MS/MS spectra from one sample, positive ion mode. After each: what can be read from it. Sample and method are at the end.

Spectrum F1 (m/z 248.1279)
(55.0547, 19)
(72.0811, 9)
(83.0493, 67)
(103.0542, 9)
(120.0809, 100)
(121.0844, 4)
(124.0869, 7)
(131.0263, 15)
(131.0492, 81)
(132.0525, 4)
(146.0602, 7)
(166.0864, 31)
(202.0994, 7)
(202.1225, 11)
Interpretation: C14H18NO3+; most likely C14H17NO3 as [M+H]+. No structure assigned. Likely class: Carboxylic acids and derivatives. RT 166 s.
Assigned peaks: m/z 202.1225 C13H16NO+ (loss of CH2O2); m/z 166.0864 C9H12NO2+ (loss of C5H6O); m/z 146.0602 C9H8NO+; m/z 131.0492 C9H7O+; m/z 120.0809 C8H10N+; m/z 103.0542 C8H7+; m/z 83.0493 C5H7O+; m/z 72.0811 C4H10N+; m/z 55.0547 C4H7+
Ranked candidates for C14H17NO3 [M+H]+: 2-(pent-2-enoylamino)-3-phenylpropanoic acid, CCC=CC(=O)NC(Cc1ccccc1)C(=O)O (in silico): 0.09; 2-(3-methylbut-2-enoylamino)-3-phenylpropanoic acid, CC(C)=CC(=O)NC(Cc1ccccc1)C(=O)O: 0.05; other: 0.86

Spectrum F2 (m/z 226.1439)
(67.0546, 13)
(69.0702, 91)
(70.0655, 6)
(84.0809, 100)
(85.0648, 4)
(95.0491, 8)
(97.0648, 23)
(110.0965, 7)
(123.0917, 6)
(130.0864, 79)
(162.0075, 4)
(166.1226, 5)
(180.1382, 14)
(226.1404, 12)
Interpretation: C12H20NO3+; most likely C12H19NO3 as [M+H]+. No structure assigned. Likely class: Carboxylic acids and derivatives. RT 167 s.
Assigned peaks: m/z 180.1382 C11H18NO+ (loss of CH2O2); m/z 166.1226 C10H16NO+ (loss of C2H4O2); m/z 130.0864 C6H12NO2+ (loss of C6H8O); m/z 110.0965 C7H12N+; m/z 97.0648 C6H9O+; m/z 95.0491 C6H7O+; m/z 85.0648 C5H9O+; m/z 84.0809 C5H10N+; m/z 70.0655 C4H8N+; m/z 69.0702 C5H9+; m/z 67.0546 C5H7+

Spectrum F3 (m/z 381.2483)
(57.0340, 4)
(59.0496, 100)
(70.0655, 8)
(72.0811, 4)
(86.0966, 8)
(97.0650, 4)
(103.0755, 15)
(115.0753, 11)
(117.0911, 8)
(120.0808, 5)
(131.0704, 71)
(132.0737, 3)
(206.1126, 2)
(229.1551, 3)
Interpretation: C18H37O8+; most likely C18H36O8 as [M+H]+. No structure assigned. Likely class: Organooxygen compounds. RT 167 s.
Assigned peaks: m/z 131.0704 C6H11O3+; m/z 117.0911 C6H13O2+; m/z 115.0753 C6H11O2+; m/z 103.0755 C5H11O2+; m/z 97.0650 C6H9O+; m/z 59.0496 C3H7O+
Ranked candidates for C18H36O8 [M+H]+: CC(O)COC(C)COC(C)COC(C)COC(C)COC(C)C(=O)O (in silico): 0.18; CC(O)COC(C)COC(C)COC(C)C(=O)OC(C)COC(C)CO: 0.05; CC(O)COC(C)COC(C)COC(C)COC(C)COCCC(=O)O: 0.03; other: 0.74

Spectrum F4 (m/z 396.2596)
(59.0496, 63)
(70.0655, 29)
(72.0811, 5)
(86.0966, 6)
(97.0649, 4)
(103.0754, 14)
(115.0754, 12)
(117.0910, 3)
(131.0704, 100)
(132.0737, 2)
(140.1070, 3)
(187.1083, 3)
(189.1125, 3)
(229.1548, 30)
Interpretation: Ion formula C18H38NO8+; adduct and structure open. RT 169 s.
Assigned peaks: m/z 131.0704 C6H11O3+; m/z 115.0754 C6H11O2+; m/z 103.0754 C5H11O2+; m/z 97.0649 C6H9O+; m/z 59.0496 C3H7O+

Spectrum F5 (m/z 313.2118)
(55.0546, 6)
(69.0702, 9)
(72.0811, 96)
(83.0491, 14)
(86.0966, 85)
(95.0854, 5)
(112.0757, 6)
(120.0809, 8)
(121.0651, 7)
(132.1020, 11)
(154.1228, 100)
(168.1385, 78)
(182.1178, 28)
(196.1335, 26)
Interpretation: C16H29N2O4+; most likely C16H28N2O4 as [M+H]+. No structure assigned. Likely class: Carboxylic acids and derivatives. RT 171 s.
Assigned peaks: m/z 196.1335 C11H18NO2+; m/z 182.1178 C10H16NO2+; m/z 168.1385 C10H18NO+; m/z 154.1228 C9H16NO+; m/z 132.1020 C6H14NO2+; m/z 121.0651 C8H9O+; m/z 120.0809 C8H10N+; m/z 112.0757 C6H10NO+; m/z 95.0854 C7H11+; m/z 86.0966 C5H12N+; m/z 83.0491 C5H7O+; m/z 72.0811 C4H10N+; m/z 69.0702 C5H9+; m/z 55.0546 C4H7+

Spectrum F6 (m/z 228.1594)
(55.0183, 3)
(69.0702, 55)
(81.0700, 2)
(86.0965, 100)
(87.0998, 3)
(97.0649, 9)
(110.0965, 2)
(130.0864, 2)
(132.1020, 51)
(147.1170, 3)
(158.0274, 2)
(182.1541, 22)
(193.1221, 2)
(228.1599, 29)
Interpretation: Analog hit: FA 8:2 amide of leucine | [M+H]+ | delta -26.0157 | -C2H2. So [M+H]+ of C12H21NO3. Reads as C2H2 fewer. The scaffold is a hypothesis. RT 172 s.
Assigned peaks: m/z 228.1599 C12H22NO3+ (precursor); m/z 182.1541 C11H20NO+ (loss of CH2O2); m/z 132.1020 C6H14NO2+ (loss of C6H8O); m/z 130.0864 C6H12NO2+ (loss of C6H10O); m/z 97.0649 C6H9O+; m/z 86.0965 C5H12N+; m/z 81.0700 C6H9+; m/z 69.0702 C5H9+

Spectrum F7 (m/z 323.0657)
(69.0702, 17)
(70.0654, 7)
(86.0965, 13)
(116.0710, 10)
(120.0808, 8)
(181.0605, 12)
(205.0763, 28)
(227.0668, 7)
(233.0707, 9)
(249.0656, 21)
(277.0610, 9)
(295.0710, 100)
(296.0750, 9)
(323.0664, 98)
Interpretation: C17H11N2O5+; most likely C17H10N2O5 as [M+H]+. No structure assigned. RT 173 s.
Assigned peaks: m/z 323.0664 C17H11N2O5+ (precursor); m/z 295.0710 C16H11N2O4+ (loss of CO); m/z 277.0610 C16H9N2O3+ (loss of CH2O2); m/z 249.0656 C15H9N2O2+ (loss of C2H2O3); m/z 233.0707 C15H9N2O+ (loss of C2H2O4); m/z 205.0763 C14H9N2+
Ranked candidates for C17H10N2O5 [M+H]+: O=C(O)c1cc2c([nH]c3ccccc32)c(-c2ccc(C(=O)O)o2)n1 (in silico): 0.11; O=C(O)c1cc2[nH]c3ccccc3c2c(-c2ccc(C(=O)O)o2)n1: 0.04; other: 0.85

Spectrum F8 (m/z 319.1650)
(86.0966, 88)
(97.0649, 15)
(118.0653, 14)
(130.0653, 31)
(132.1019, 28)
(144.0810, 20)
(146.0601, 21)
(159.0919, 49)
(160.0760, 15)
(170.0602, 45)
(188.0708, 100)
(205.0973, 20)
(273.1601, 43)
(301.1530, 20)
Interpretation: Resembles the [M+H]+ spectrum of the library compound (CCC(=O)NC(Cc1c[nH]c2ccccc12)C(=O)O, m/z 261.1234); the precursor differs by +C3H6O. Ion C17H23N2O4+, neutral C17H22N2O4. The formula is firmer than the structure. RT 173 s.
Assigned peaks: m/z 273.1601 C16H21N2O2+ (loss of CH2O2); m/z 205.0973 C11H13N2O2+; m/z 188.0708 C11H10NO2+; m/z 170.0602 C11H8NO+; m/z 160.0760 C10H10NO+; m/z 159.0919 C10H11N2+; m/z 146.0601 C9H8NO+; m/z 144.0810 C10H10N+; m/z 130.0653 C9H8N+; m/z 118.0653 C8H8N+; m/z 86.0966 C5H12N+

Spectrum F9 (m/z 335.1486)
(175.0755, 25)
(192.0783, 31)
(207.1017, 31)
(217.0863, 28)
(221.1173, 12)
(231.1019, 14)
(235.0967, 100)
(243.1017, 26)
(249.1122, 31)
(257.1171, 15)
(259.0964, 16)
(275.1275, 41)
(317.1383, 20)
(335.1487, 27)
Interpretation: Ion formula C18H23O6+; adduct and structure open. RT 174 s.
Assigned peaks: m/z 335.1487 C18H23O6+ (precursor); m/z 317.1383 C18H21O5+ (loss of H2O); m/z 275.1275 C16H19O4+ (loss of C2H4O2); m/z 259.0964 C15H15O4+ (loss of C3H8O2); m/z 257.1171 C16H17O3+ (loss of C2H6O3); m/z 249.1122 C14H17O4+ (loss of C4H6O2); m/z 243.1017 C15H15O3+ (loss of C3H8O3); m/z 235.0967 C13H15O4+; m/z 231.1019 C14H15O3+; m/z 221.1173 C13H17O3+; m/z 217.0863 C13H13O3+; m/z 207.1017 C12H15O3+; m/z 192.0783 C11H12O3+•; m/z 175.0755 C11H11O2+

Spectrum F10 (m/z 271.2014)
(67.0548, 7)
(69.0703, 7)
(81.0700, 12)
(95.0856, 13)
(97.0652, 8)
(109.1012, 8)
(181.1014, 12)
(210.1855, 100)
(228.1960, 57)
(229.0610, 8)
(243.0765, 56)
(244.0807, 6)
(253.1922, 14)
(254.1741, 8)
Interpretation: C14H27N2O3+; most likely C14H26N2O3 as [M+H]+. No structure assigned. RT 174 s.
Assigned peaks: m/z 254.1741 C14H24NO3+ (loss of NH3); m/z 253.1922 C14H25N2O2+ (loss of H2O); m/z 228.1960 C13H26NO2+ (loss of HNCO); m/z 210.1855 C13H24NO+ (loss of CH3NO2); m/z 109.1012 C8H13+; m/z 97.0652 C6H9O+; m/z 95.0856 C7H11+; m/z 81.0700 C6H9+; m/z 69.0703 C5H9+; m/z 67.0548 C5H7+

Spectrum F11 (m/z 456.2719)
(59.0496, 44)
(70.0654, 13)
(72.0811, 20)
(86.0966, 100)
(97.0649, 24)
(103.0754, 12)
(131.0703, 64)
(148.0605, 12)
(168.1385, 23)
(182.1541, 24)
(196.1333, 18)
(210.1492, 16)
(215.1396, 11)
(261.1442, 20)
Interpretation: C22H38N3O7+; most likely C22H37N3O7 as [M+H]+. No structure assigned. RT 175 s.
Assigned peaks: m/z 261.1442 C11H21N2O5+; m/z 215.1396 C10H19N2O3+; m/z 210.1492 C12H20NO2+; m/z 196.1333 C11H18NO2+; m/z 182.1541 C11H20NO+; m/z 168.1385 C10H18NO+; m/z 148.0605 C5H10NO4+; m/z 131.0703 C6H11O3+; m/z 103.0754 C5H11O2+; m/z 97.0649 C6H9O+; m/z 86.0966 C5H12N+; m/z 72.0811 C4H10N+; m/z 70.0654 C4H8N+; m/z 59.0496 C3H7O+

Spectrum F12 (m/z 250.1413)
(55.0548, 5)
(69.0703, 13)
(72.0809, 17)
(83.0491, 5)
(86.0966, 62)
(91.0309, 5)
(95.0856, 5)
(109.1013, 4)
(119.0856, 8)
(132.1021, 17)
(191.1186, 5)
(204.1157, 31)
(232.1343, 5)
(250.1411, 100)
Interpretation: Ion formula C12H21NNaO3+; adduct and structure open. This ion alone may not settle the call. RT 175 s.
Assigned peaks: m/z 250.1411 C12H21NNaO3+ (precursor); m/z 132.1021 C6H14NO2+; m/z 119.0856 C9H11+; m/z 109.1013 C8H13+; m/z 95.0856 C7H11+; m/z 86.0966 C5H12N+; m/z 83.0491 C5H7O+; m/z 72.0809 C4H10N+; m/z 69.0703 C5H9+; m/z 55.0548 C4H7+

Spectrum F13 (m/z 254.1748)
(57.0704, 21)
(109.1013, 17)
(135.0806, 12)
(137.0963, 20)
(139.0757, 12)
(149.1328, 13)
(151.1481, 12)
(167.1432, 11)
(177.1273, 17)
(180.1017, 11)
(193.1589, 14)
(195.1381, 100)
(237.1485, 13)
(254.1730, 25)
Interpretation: Ion formula C14H24NO3+; adduct and structure open. RT 176 s.
Assigned peaks: m/z 254.1730 C14H24NO3+ (precursor); m/z 237.1485 C14H21O3+ (loss of NH3); m/z 195.1381 C12H19O2+ (loss of C2H5NO); m/z 193.1589 C13H21O+ (loss of CH3NO2); m/z 180.1017 C10H14NO2+ (loss of C4H10O); m/z 177.1273 C12H17O+ (loss of C2H7NO2); m/z 167.1432 C11H19O+ (loss of C3H5NO2); m/z 151.1481 C11H19+; m/z 149.1328 C11H17+; m/z 139.0757 C8H11O2+; m/z 137.0963 C9H13O+; m/z 135.0806 C9H11O+; m/z 109.1013 C8H13+; m/z 57.0704 C4H9+

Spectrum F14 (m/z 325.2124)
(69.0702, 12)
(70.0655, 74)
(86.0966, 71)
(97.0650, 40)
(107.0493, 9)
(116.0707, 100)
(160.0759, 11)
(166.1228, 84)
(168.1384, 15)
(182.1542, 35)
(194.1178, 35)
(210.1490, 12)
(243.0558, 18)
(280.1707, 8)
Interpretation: C17H29N2O4+; most likely C17H28N2O4 as [M+H]+. No structure assigned. Likely class: Carboxylic acids and derivatives. RT 177 s.
Assigned peaks: m/z 210.1490 C12H20NO2+; m/z 194.1178 C11H16NO2+; m/z 182.1542 C11H20NO+; m/z 168.1384 C10H18NO+; m/z 166.1228 C10H16NO+; m/z 160.0759 C10H10NO+; m/z 116.0707 C5H10NO2+; m/z 107.0493 C7H7O+; m/z 97.0650 C6H9O+; m/z 86.0966 C5H12N+; m/z 70.0655 C4H8N+; m/z 69.0702 C5H9+

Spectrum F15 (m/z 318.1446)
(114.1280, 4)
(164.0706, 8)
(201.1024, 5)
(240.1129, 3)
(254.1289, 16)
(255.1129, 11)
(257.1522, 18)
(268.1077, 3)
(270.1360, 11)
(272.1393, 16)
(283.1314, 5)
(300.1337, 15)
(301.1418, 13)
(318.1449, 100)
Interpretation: C16H20N3O4+; most likely C16H19N3O4 as [M+H]+. No structure assigned. RT 178 s.
Assigned peaks: m/z 318.1449 C16H20N3O4+ (precursor); m/z 301.1418 C16H19N3O3+•; m/z 300.1337 C16H18N3O3+ (loss of H2O); m/z 283.1314 C16H17N3O2+•; m/z 272.1393 C15H18N3O2+ (loss of CH2O2); m/z 268.1077 C15H14N3O2+ (loss of CH6O2); m/z 257.1522 C15H19N3O+•; m/z 255.1129 C15H15N2O2+ (loss of CH5NO2); m/z 254.1289 C15H16N3O+ (loss of CH2O2 + H2O); m/z 240.1129 C14H14N3O+ (loss of C2H6O3); m/z 201.1024 C12H13N2O+; m/z 164.0706 C9H10NO2+

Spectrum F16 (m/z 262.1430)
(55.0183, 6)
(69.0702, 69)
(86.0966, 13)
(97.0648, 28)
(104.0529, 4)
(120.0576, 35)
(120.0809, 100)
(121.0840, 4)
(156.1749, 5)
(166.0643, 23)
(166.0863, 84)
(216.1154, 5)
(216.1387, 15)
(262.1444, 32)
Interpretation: C15H20NO3+; most likely C15H19NO3 as [M+H]+. No structure assigned. RT 180 s.
Assigned peaks: m/z 262.1444 C15H20NO3+ (precursor); m/z 216.1387 C14H18NO+ (loss of CH2O2); m/z 166.0863 C9H12NO2+ (loss of C6H8O); m/z 166.0643 C12H8N+ (loss of C3H12O3); m/z 120.0809 C8H10N+; m/z 120.0576 C8H8O+•; m/z 97.0648 C6H9O+; m/z 86.0966 C5H12N+; m/z 69.0702 C5H9+; m/z 55.0183 C3H3O+

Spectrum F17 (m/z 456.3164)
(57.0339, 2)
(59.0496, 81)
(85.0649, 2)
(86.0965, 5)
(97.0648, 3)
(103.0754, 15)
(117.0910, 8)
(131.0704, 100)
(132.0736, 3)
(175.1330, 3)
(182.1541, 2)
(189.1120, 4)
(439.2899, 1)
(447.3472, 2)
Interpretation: C21H46NO9+; most likely C21H42O9 as [M+NH4]+. No structure assigned. Likely class: Organooxygen compounds. RT 181 s.
Assigned peaks: m/z 189.1120 C9H17O4+; m/z 131.0704 C6H11O3+; m/z 117.0910 C6H13O2+; m/z 103.0754 C5H11O2+; m/z 59.0496 C3H7O+
Ranked candidates for C21H42O9 [M+NH4]+: CC(O)COC(C)COC(C)COC(C)COC(C)COC(C)COC(C)C(=O)O (in silico): 0.15; CC(O)COC(C)COC(C)COC(C)COC(C)COC(C)COCCC(=O)O: 0.05; other: 0.80

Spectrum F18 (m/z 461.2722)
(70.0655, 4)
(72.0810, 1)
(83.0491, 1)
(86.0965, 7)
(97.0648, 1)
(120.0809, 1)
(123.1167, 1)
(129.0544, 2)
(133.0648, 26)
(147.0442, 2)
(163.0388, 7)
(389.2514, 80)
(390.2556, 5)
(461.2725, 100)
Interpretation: C21H42NaO9+; most likely C21H42O9 as [M+Na]+. No structure assigned. This ion alone may not settle the call. RT 182 s.
Assigned peaks: m/z 461.2725 C21H42NaO9+ (precursor); m/z 389.2514 C18H38NaO7+ (loss of C3H4O2); m/z 163.0388 C9H7O3+; m/z 133.0648 C9H9O+

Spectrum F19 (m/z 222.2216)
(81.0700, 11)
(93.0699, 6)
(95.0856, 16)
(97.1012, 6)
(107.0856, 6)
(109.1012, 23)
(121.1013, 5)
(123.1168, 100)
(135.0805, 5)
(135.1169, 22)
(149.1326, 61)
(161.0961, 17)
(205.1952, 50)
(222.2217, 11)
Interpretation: Ion formula C15H28N+; adduct and structure open. RT 183 s.
Assigned peaks: m/z 222.2217 C15H28N+ (precursor); m/z 205.1952 C15H25+ (loss of NH3); m/z 149.1326 C11H17+ (loss of C4H11N); m/z 135.1169 C10H15+ (loss of C5H13N); m/z 123.1168 C9H15+ (loss of C6H13N); m/z 121.1013 C9H13+; m/z 109.1012 C8H13+; m/z 107.0856 C8H11+; m/z 97.1012 C7H13+; m/z 95.0856 C7H11+; m/z 93.0699 C7H9+; m/z 81.0700 C6H9+

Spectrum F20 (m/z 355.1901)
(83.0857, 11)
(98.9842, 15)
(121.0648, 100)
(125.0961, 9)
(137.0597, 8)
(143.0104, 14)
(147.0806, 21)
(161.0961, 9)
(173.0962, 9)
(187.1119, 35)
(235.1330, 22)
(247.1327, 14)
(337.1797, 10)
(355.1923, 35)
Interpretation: Ion formula C22H27O4+; adduct and structure open. RT 184 s.
Assigned peaks: m/z 355.1923 C22H27O4+ (precursor); m/z 337.1797 C22H25O3+ (loss of H2O); m/z 247.1327 C15H19O3+; m/z 235.1330 C14H19O3+; m/z 187.1119 C13H15O+; m/z 173.0962 C12H13O+; m/z 161.0961 C11H13O+; m/z 147.0806 C10H11O+; m/z 137.0597 C8H9O2+; m/z 125.0961 C8H13O+; m/z 121.0648 C8H9O+; m/z 83.0857 C6H11+

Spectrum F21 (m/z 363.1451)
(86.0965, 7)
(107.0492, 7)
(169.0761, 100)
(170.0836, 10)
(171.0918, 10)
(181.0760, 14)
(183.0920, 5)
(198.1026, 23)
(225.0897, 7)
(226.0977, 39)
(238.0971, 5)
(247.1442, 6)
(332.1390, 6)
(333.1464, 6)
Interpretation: Ion formula C20H19N4O3+; adduct and structure open. RT 185 s.
Assigned peaks: m/z 238.0971 C14H12N3O+; m/z 226.0977 C13H12N3O+; m/z 198.1026 C12H12N3+; m/z 183.0920 C12H11N2+; m/z 181.0760 C12H9N2+; m/z 171.0918 C11H11N2+; m/z 169.0761 C11H9N2+; m/z 107.0492 C7H7O+

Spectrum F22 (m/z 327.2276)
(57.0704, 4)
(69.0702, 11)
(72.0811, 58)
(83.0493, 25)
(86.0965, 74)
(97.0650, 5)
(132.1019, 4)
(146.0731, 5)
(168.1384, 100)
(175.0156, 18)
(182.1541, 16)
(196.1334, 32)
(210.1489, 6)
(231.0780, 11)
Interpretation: C17H31N2O4+; most likely C17H30N2O4 as [M+H]+. No structure assigned. RT 187 s.
Assigned peaks: m/z 210.1489 C12H20NO2+; m/z 196.1334 C11H18NO2+; m/z 182.1541 C11H20NO+; m/z 168.1384 C10H18NO+; m/z 132.1019 C6H14NO2+; m/z 97.0650 C6H9O+; m/z 86.0965 C5H12N+; m/z 83.0493 C5H7O+; m/z 72.0811 C4H10N+; m/z 69.0702 C5H9+; m/z 57.0704 C4H9+

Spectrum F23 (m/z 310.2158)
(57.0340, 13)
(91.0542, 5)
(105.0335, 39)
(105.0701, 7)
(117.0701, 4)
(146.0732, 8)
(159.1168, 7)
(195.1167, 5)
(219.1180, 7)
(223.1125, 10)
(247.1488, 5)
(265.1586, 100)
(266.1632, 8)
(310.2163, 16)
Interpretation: Ion formula C21H28NO+; adduct and structure open. RT 188 s.
Assigned peaks: m/z 310.2163 C21H28NO+ (precursor); m/z 265.1586 C19H21O+ (loss of C2H7N); m/z 247.1488 C19H19+ (loss of C2H9NO); m/z 223.1125 C16H15O+ (loss of C5H13N); m/z 195.1167 C15H15+; m/z 159.1168 C12H15+; m/z 117.0701 C9H9+; m/z 105.0701 C8H9+; m/z 105.0335 C7H5O+; m/z 91.0542 C7H7+; m/z 57.0340 C3H5O+

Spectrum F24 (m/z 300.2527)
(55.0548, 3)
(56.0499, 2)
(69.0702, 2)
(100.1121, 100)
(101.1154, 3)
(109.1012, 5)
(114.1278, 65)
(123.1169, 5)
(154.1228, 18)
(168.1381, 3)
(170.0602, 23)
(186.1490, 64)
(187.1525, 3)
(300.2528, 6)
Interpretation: Ion formula C17H34NO3+; adduct and structure open. RT 188 s.
Assigned peaks: m/z 300.2528 C17H34NO3+ (precursor); m/z 186.1490 C10H20NO2+; m/z 154.1228 C9H16NO+; m/z 123.1169 C9H15+; m/z 114.1278 C7H16N+; m/z 109.1012 C8H13+; m/z 100.1121 C6H14N+

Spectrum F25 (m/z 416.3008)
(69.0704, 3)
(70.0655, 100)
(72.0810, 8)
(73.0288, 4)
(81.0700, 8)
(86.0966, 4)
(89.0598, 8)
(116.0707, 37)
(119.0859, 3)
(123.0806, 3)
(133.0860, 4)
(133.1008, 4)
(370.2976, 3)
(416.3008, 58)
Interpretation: Ion formula C22H42NO6+; adduct and structure open. RT 189 s.
Assigned peaks: m/z 416.3008 C22H42NO6+ (precursor); m/z 116.0707 C5H10NO2+; m/z 81.0700 C6H9+; m/z 72.0810 C4H10N+; m/z 70.0655 C4H8N+

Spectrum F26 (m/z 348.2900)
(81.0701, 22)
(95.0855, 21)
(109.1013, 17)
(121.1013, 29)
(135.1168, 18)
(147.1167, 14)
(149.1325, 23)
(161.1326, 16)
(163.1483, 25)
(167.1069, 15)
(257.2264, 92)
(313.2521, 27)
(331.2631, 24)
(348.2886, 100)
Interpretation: Ion formula C22H38NO2+; adduct and structure open. Likely class: Steroids and steroid derivatives. RT 191 s.
Assigned peaks: m/z 348.2886 C22H38NO2+ (precursor); m/z 331.2631 C22H35O2+ (loss of NH3); m/z 313.2521 C22H33O+ (loss of H2O + NH3); m/z 257.2264 C19H29+ (loss of C3H9NO2); m/z 167.1069 C10H15O2+; m/z 163.1483 C12H19+; m/z 161.1326 C12H17+; m/z 149.1325 C11H17+; m/z 147.1167 C11H15+; m/z 135.1168 C10H15+; m/z 121.1013 C9H13+; m/z 109.1013 C8H13+; m/z 95.0855 C7H11+; m/z 81.0701 C6H9+

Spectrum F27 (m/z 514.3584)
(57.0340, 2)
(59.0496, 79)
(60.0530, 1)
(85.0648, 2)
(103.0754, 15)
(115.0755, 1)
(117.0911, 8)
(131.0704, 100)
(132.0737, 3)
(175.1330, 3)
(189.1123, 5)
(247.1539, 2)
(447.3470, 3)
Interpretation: C24H52NO10+; most likely C24H48O10 as [M+NH4]+. No structure assigned. RT 195 s.
Assigned peaks: m/z 189.1123 C9H17O4+; m/z 131.0704 C6H11O3+; m/z 117.0911 C6H13O2+; m/z 103.0754 C5H11O2+; m/z 59.0496 C3H7O+
Ranked candidates for C24H48O10 [M+NH4]+: CC(O)COC(C)COC(C)COC(C)COC(C)COC(C)COC(C)COC(C)C(=O)O (in silico): 0.16; CC(O)COC(C)COC(C)COC(C)C(=O)OC(C)COC(C)COC(C)COC(C)CO: 0.08; CC(O)COC(C)COC(C)COC(C)COC(C)COC(C)COC(C)COCCC(=O)O: 0.04; other: 0.72

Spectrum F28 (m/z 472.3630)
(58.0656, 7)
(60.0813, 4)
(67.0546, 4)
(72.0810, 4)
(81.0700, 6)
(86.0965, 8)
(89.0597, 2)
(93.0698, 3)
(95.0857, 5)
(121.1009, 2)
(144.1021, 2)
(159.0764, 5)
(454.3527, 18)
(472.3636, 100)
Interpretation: Best formula C26H49NO6 as [M+H]+; not identified further. RT 197 s.
Assigned peaks: m/z 472.3636 C26H50NO6+ (precursor); m/z 454.3527 C26H48NO5+ (loss of H2O); m/z 144.1021 C7H14NO2+; m/z 121.1009 C9H13+; m/z 95.0857 C7H11+; m/z 93.0698 C7H9+; m/z 86.0965 C5H12N+; m/z 81.0700 C6H9+; m/z 72.0810 C4H10N+; m/z 67.0546 C5H7+; m/z 60.0813 C3H10N+; m/z 58.0656 C3H8N+

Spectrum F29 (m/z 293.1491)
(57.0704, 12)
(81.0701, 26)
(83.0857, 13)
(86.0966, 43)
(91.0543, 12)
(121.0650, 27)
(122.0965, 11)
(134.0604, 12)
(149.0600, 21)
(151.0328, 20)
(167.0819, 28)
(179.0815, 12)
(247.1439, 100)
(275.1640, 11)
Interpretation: C15H21N2O4+; most likely C15H20N2O4 as [M+H]+. No structure assigned. RT 197 s.
Assigned peaks: m/z 247.1439 C14H19N2O2+ (loss of CH2O2); m/z 179.0815 C9H11N2O2+; m/z 167.0819 C8H11N2O2+; m/z 149.0600 C9H9O2+; m/z 134.0604 C8H8NO+; m/z 122.0965 C8H12N+; m/z 121.0650 C8H9O+; m/z 91.0543 C7H7+; m/z 86.0966 C5H12N+; m/z 83.0857 C6H11+; m/z 81.0701 C6H9+; m/z 57.0704 C4H9+

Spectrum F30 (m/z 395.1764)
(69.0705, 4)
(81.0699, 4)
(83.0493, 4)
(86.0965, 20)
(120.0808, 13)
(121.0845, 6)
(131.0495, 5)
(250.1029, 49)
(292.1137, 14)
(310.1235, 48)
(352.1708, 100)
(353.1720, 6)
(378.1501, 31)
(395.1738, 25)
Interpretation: C23H24FN2O3+; most likely C23H23FN2O3 as [M+H]+. No structure assigned. RT 199 s.
Assigned peaks: m/z 395.1738 C23H24FN2O3+ (precursor); m/z 378.1501 C23H21FNO3+ (loss of NH3); m/z 352.1708 C22H23FNO2+ (loss of HNCO); m/z 250.1029 C17H13FN+; m/z 120.0808 C8H10N+; m/z 86.0965 C5H12N+; m/z 83.0493 C5H7O+; m/z 81.0699 C6H9+; m/z 69.0705 C5H9+

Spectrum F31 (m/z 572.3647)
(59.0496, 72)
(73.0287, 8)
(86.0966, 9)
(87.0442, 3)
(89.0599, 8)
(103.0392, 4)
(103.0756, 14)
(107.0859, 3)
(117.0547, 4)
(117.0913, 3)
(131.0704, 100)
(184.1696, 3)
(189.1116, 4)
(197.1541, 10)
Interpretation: C26H54NO12+; most likely C26H50O12 as [M+NH4]+. No structure assigned. RT 202 s.
Assigned peaks: m/z 197.1541 C12H21O2+; m/z 131.0704 C6H11O3+; m/z 117.0547 C5H9O3+; m/z 103.0756 C5H11O2+; m/z 89.0599 C4H9O2+; m/z 73.0287 C3H5O2+; m/z 59.0496 C3H7O+

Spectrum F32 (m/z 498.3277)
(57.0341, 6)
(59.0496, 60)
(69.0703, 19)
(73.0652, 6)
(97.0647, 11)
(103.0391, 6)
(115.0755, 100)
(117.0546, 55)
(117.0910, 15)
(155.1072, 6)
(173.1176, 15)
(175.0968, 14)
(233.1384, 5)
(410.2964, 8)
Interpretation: C23H48NO10+; most likely C23H44O10 as [M+NH4]+. No structure assigned. RT 204 s.
Assigned peaks: m/z 233.1384 C11H21O5+; m/z 175.0968 C8H15O4+; m/z 173.1176 C9H17O3+; m/z 155.1072 C9H15O2+; m/z 117.0910 C6H13O2+; m/z 117.0546 C5H9O3+; m/z 115.0755 C6H11O2+; m/z 103.0391 C4H7O3+; m/z 97.0647 C6H9O+; m/z 73.0652 C4H9O+; m/z 69.0703 C5H9+; m/z 59.0496 C3H7O+; m/z 57.0341 C3H5O+

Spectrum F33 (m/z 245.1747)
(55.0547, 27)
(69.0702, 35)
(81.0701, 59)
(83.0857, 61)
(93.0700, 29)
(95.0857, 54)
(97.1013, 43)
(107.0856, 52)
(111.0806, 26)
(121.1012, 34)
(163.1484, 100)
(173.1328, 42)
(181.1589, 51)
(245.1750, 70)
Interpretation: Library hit: Brassylic acid; C13H24O4; [M+H]+; O=C(O)CCCCCCCCCCCC(=O)O. Chain isomers are possible. Compound class: Lipids and lipid-like molecules / Fatty Acyls. RT 204 s.
Assigned peaks: m/z 245.1750 C13H25O4+ (precursor); m/z 181.1589 C12H21O+ (loss of CH2O2 + H2O); m/z 173.1328 C13H17+ (loss of H8O4); m/z 163.1484 C12H19+ (loss of CH6O4); m/z 121.1012 C9H13+; m/z 111.0806 C7H11O+; m/z 107.0856 C8H11+; m/z 97.1013 C7H13+; m/z 95.0857 C7H11+; m/z 93.0700 C7H9+; m/z 83.0857 C6H11+; m/z 81.0701 C6H9+; m/z 69.0702 C5H9+; m/z 55.0547 C4H7+

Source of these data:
Source given for the study: environmental samples
Acquired on: Q Exactive
Preparation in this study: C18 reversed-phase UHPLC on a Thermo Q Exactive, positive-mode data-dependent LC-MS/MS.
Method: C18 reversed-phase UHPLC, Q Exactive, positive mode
Dataset: EMP 500 Metabolomics
